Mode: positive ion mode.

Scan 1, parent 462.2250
strong (>30%): 104.1071 [C5H14NO+] 184.0735 [C5H15NO4P+]
medium (5-30%): 86.0965 [C5H12N+] 124.9998 [C2H6O4P+] 444.2164 462.2314
weak (<5%): 93.0699 95.0492 123.0803 159.1167
What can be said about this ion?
Formula C21H36NO8P ([M+H]+), rings plus double bonds: 5. No structure assigned. Elutes at 5.8 min.

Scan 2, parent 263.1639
strong (>30%): 245.1537 [C16H21O2+] 263.1643 [C16H23O3+ (precursor)]
medium (5-30%): 149.0964 [C10H13O+] 161.0963 [C11H13O+] 175.1119 [C12H15O+] 179.1066 [C11H15O2+] 189.0912 [C12H13O2+] 203.1433 [C14H19O+] 217.1227 [C14H17O2+] 221.1540
Annotation?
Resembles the [M+H]+ spectrum of Zerumbone epoxide (CC1=CCCC2(C)OC2CC(C)(C)C=CC1=O, m/z 235.1693); the precursor differs by +CO. So [M+H]+ of C16H22O3. Treat the relationship as a lead only. Elutes at 5.8 min.

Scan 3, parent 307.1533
strong (>30%): 243.1380 [C16H19O2+] 261.1488 [C16H21O3+] 289.1439 [C17H21O4+] 307.1531 [C17H23O5+ (precursor)]
medium (5-30%): 159.1169 [C12H15+] 201.1276 [C14H17O+] 215.1435 [C15H19O+] 247.1327 [C15H19O3+] 271.1328 [C17H19O3+] 289.1791
Identity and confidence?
Composition C17H23O5+; not identified further. Confidence 1.00. Elutes at 5.9 min.

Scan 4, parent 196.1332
strong (>30%): 178.1226 [C11H16NO+] 196.1333 [C11H18NO2+ (precursor)]
medium (5-30%): 113.9637 150.0913 [C9H12NO+]
weak (<5%): 107.0851 122.0960 131.9741 150.1275 160.1206 164.0706
What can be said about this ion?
Composition C11H18NO2+; not identified further. Confidence 1.00. Elutes at 6.0 min.

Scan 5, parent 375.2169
strong (>30%): 375.2180 [C22H31O5+ (precursor)]
medium (5-30%): 135.0805 [C9H11O+] 151.0755 [C9H11O2+] 167.0706 [C9H11O3+] 195.1017 [C11H15O3+] 207.1380 [C13H19O2+] 259.1329 [C16H19O3+] 315.1959 [C20H27O3+] 325.1801 [C21H25O3+] 343.1916
What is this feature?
Composition C22H31O5+; not identified further. Likely class: Prenol lipids. Confidence 1.00. Elutes at 6.1 min.
Chance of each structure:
  COC1=CC(C)C2CC3OC(=O)CC4C(C)=C(OC)CC(C2(C)C1=O)C34C as [M+H]+, p=0.20
  Nigakilactone B, COC1=CC(C)C2CC3OC(=O)CC4C(C)C(OC)C(O)C(C2(C)C1=O)C34C as [M+H-H2O]+, p=0.13
  something else, p=0.67

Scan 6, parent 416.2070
strong (>30%): 105.0700 [C8H9+] 416.2075 [C23H30NO6+ (precursor)]
medium (5-30%): 79.0545 [C6H7+] 107.0856 [C8H11+] 186.1277 [C13H16N+] 226.1594 [C16H20N+] 360.1441 [C19H22NO6+]
weak (<5%): 137.0474 [C7H7NO2+•] 160.1119 [C11H14N+] 173.0957 [C12H13O+]
Which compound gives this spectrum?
C23H30NO6+; most likely C23H29NO6 as [M+H]+. No structure assigned. Confidence 0.82. Elutes at 6.2 min.
Chance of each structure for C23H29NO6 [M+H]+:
  Protostemotinine, COC1=C(C)C(=O)OC12C(=O)C(C)=C1CCCCN3C(C4CC(C)C(=O)O4)CCC132, p=0.08
  COCCC=CC12C3CC4C5C(C)C(=C6OC(=O)C(C)=C6OC)OC5(O3)C1CCN42, p=0.05
  something else, p=0.87

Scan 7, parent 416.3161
strong (>30%): 416.3152 [C26H42NO3+ (precursor)]
medium (5-30%): 186.1279 [C13H16N+] 226.1591 [C16H20N+]
weak (<5%): 105.0701 [C8H9+] 160.1121 [C11H14N+] 188.1436 [C13H18N+] 212.1435 [C15H18N+] 215.1671 [C15H21N+•] 335.1477 380.2945 [C26H38NO+]
What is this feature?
Composition C26H42NO3+; not identified further. Confidence 0.91. Elutes at 6.2 min.

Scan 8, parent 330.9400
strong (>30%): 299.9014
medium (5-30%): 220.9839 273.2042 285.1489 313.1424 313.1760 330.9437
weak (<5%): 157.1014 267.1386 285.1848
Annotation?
Unknown. Elutes at 6.2 min.

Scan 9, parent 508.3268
strong (>30%): 110.0966 [C7H12N+] 490.3177 [C28H44NO6+]
medium (5-30%): 93.0701 [C7H9+] 136.1124 [C9H14N+] 162.1282 [C11H16N+] 246.1858 [C16H24NO+] 290.2106 [C18H28NO2+] 410.3073 434.3269 [C26H44NO4+] 472.3073 [C28H42NO5+]
Identity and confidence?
Composition C28H46NO7+; not identified further. Confidence 0.99. Elutes at 6.2 min.

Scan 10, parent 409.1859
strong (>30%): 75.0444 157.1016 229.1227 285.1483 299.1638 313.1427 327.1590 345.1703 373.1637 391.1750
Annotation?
Not annotated. Elutes at 6.3 min.

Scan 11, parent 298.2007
strong (>30%): 81.0701 [C6H9+] 162.0763 [C6H12NO4+]
medium (5-30%): 79.0545 [C6H7+] 84.0445 [C4H6NO+] 95.0856 [C7H11+] 116.0707 [C5H10NO2+] 130.0500 [C5H8NO3+] 137.1326 [C10H17+] 145.0497 [C6H9O4+] 281.1381
Which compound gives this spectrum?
C16H28NO4+; most likely C16H27NO4 as [M+H]+. No structure assigned. Confidence 0.98. Elutes at 6.3 min.
Chance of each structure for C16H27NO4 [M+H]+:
  COC(=O)CCC(NCC=C(C)CCC=C(C)C)C(=O)O (in silico), p=0.16
  something else, p=0.84

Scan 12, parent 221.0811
strong (>30%): 179.0705 [C10H11O3+]
medium (5-30%): 151.0756 [C9H11O2+] 175.0757 [C11H11O2+] 193.0862 [C11H13O3+] 221.0813 [C12H13O4+ (precursor)]
weak (<5%): 91.0543 119.0855 133.0650 147.0806 [C10H11O+] 162.0677
What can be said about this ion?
Composition C12H13O4+; not identified further. Confidence 1.00. Elutes at 6.3 min.

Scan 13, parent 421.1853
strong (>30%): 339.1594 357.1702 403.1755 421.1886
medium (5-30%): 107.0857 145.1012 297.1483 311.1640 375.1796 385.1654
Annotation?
No confident match or formula. Elutes at 6.3 min.

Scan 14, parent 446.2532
strong (>30%): 446.2544 [C25H36NO6+ (precursor)]
medium (5-30%): 79.0544 [C6H7+] 80.0496 [C5H6N+] 81.0701 [C6H9+] 93.0700 [C7H9+] 121.1012 145.1011 266.1390 [C14H20NO4+]
weak (<5%): 126.0551 [C6H8NO2+] 220.1338 [C13H18NO2+]
What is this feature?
Composition C25H36NO6+; not identified further. Confidence 0.96. Elutes at 6.4 min.

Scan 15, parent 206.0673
strong (>30%): 152.0568 [C5H6N5O+] 188.0568 [C8H6N5O+] 206.0673 [C8H8N5O2+ (precursor)]
medium (5-30%): 153.0408 [C5H5N4O2+] 154.0250 164.0568 [C6H6N5O+]
weak (<5%): 135.0299
Annotation?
Composition C8H8N5O2+; not identified further. Confidence 1.00. Elutes at 6.4 min.

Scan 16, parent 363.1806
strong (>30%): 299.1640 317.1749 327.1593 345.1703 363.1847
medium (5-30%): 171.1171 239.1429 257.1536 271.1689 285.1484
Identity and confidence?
No annotation. Elutes at 6.4 min.

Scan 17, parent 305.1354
strong (>30%): 305.1358 [C15H22NaO5+ (precursor)]
medium (5-30%): 177.0889 [C9H14NaO2+] 247.0943 [C12H16NaO4+]
weak (<5%): 95.0855 [C7H11+] 113.0962 [C7H13O+] 151.0369 [C6H8NaO3+] 155.1069 [C9H15O2+] 259.1327 259.1693 287.1637
What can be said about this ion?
C15H22NaO5+; most likely C15H22O5 as [M+Na]+. No structure assigned. Confidence 0.91. Elutes at 6.5 min.

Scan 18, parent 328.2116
strong (>30%): 155.1068 [C9H15O2+] 293.1745 [C17H25O4+]
medium (5-30%): 113.0960 [C7H13O+] 125.0962 [C8H13O+] 177.0906 [C11H13O2+] 209.1175 [C12H17O3+] 261.1495 [C16H21O3+] 265.1437 [C15H21O4+] 293.1384 311.1492
Annotation?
Composition C17H30NO5+; not identified further. Confidence 0.98. Elutes at 6.5 min.

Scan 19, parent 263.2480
strong (>30%): 81.0701 [C6H9+] 84.0810 [C5H10N+] 263.2481 [C17H31N2+ (precursor)]
medium (5-30%): 91.0544 [C7H7+] 95.0856 [C7H11+] 98.0965 [C6H12N+] 125.1074 [C7H13N2+] 127.1231 [C7H15N2+] 217.1227 245.1501
Best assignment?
Composition C17H31N2+; not identified further. Confidence 0.99. Elutes at 6.5 min.

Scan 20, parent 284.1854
strong (>30%): 111.0442 [C6H7O2+] 209.1175 [C12H17O3+] 267.1590 [C15H23O4+]
medium (5-30%): 109.1013 [C8H13+] 121.1013 173.0963 [C12H13O+] 181.1223 [C11H17O2+] 191.1068 [C12H15O2+] 207.1381 [C13H19O2+] 249.1487 [C15H21O3+]
Best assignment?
C15H26NO4+; most likely C15H22O4 as [M+NH4]+. No structure assigned. Confidence 1.00. Elutes at 6.6 min.

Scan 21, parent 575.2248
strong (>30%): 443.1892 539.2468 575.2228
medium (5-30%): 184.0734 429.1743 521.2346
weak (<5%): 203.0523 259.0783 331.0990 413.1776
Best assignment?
Unassigned. Elutes at 6.6 min.

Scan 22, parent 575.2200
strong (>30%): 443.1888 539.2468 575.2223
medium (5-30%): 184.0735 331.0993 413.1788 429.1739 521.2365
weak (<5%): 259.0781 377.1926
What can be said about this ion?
No annotation. Elutes at 6.6 min.

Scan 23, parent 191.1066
strong (>30%): 91.0543 [C7H7+] 131.0856 [C10H11+] 145.1013 149.0962 [C10H13O+] 173.0963 [C12H13O+] 191.1067 [C12H15O2+ (precursor)]
medium (5-30%): 95.0493 [C6H7O+] 105.0700 [C8H9+] 117.0698 [C9H9+] 129.0700 [C10H9+]
Annotation?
Composition C12H15O2+; not identified further. Confidence 1.00. Possibly an in-source product of scan 20. Elutes at 6.7 min.

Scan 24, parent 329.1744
strong (>30%): 269.1535 [C18H21O2+] 329.1740 [C20H25O4+ (precursor)]
medium (5-30%): 149.0598 [C9H9O2+] 159.1170 [C12H15+] 177.0548 [C10H9O3+] 203.1068 [C13H15O2+] 213.0910 [C14H13O2+] 231.1018 [C14H15O3+] 273.1120 [C16H17O4+] 311.1636 [C20H23O3+]
Best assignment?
Composition C20H25O4+; not identified further. Confidence 1.00. Elutes at 6.7 min.

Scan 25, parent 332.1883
strong (>30%): 169.1047 [C10H17S+] 202.1261 [C10H20NOS+] 248.1314 [C11H22NO3S+]
medium (5-30%): 127.0575 [C7H11S+] 167.0892 [C10H15S+] 184.1156 [C10H18NS+] 186.1314 [C10H20NS+] 198.1492 [C11H20NO2+] 296.1672 [C16H26NO2S+] 332.1884 [C16H30NO4S+ (precursor)]
What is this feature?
C16H30NO4S+; most likely C16H29NO4S as [M+H]+. No structure assigned. Confidence 0.90. Elutes at 6.8 min.

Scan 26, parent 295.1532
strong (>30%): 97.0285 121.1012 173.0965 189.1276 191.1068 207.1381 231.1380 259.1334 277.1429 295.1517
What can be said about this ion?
Unknown. Elutes at 6.9 min.

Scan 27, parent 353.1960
strong (>30%): 111.0805 [C7H11O+] 139.0754 [C8H11O2+] 157.0862
medium (5-30%): 93.0699 [C7H9+] 95.0493 [C6H7O+] 95.0857 [C7H11+] 97.0649 [C6H9O+] 109.0650 [C7H9O+] 121.0649 [C8H9O+] 165.0912 [C10H13O2+]
What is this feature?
Composition C19H29O6+; not identified further. Confidence 1.00. Elutes at 6.9 min.

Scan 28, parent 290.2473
strong (>30%): 164.1436 [C11H18N+] 290.2469 [C19H32NO+ (precursor)]
medium (5-30%): 81.0701 [C6H9+] 91.0544 [C7H7+] 93.0700 [C7H9+] 105.0699 [C8H9+] 107.0855 [C8H11+] 111.0806 [C7H11O+] 119.0856 [C9H11+] 131.0856 [C10H11+]
Which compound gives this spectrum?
Composition C19H32NO+; not identified further. Confidence 0.95. Elutes at 6.9 min.

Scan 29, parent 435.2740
strong (>30%): 75.0443 [C3H7O2+]
medium (5-30%): 119.0856 [C9H11+] 135.0807 [C9H11O+] 161.0962 [C11H13O+] 163.1118 [C11H15O+] 167.0706 [C9H11O3+] 211.1329 [C12H19O3+] 251.1634 [C15H23O3+] 343.2268 [C22H31O3+]
weak (<5%): 159.1175 [C12H15+]
Annotation?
Composition C25H39O6+; not identified further. Confidence 0.94. Elutes at 7.0 min.

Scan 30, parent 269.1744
strong (>30%): 97.0649 [C6H9O+] 107.0856 [C8H11+] 125.0962 [C8H13O+] 167.1069 [C10H15O2+] 193.1223 [C12H17O2+] 251.1643 [C15H23O3+]
medium (5-30%): 125.0599 [C7H9O2+] 149.0964 [C10H13O+] 209.1537 [C13H21O2+] 269.1746 [C15H25O4+ (precursor)]
What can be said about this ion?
Composition C15H25O4+; not identified further. Confidence 1.00. Elutes at 7.0 min.

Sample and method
Source given for the study: environmental samples
MS platform: Q Exactive
This injection: material: seawater dissolved organic matter; extract: PPL solid-phase extraction, methanol elution; method: C18 reverse phase, positive ESI, Q Exactive; latitude and longitude as deposited: 34.85 N, 121.58 W
Project: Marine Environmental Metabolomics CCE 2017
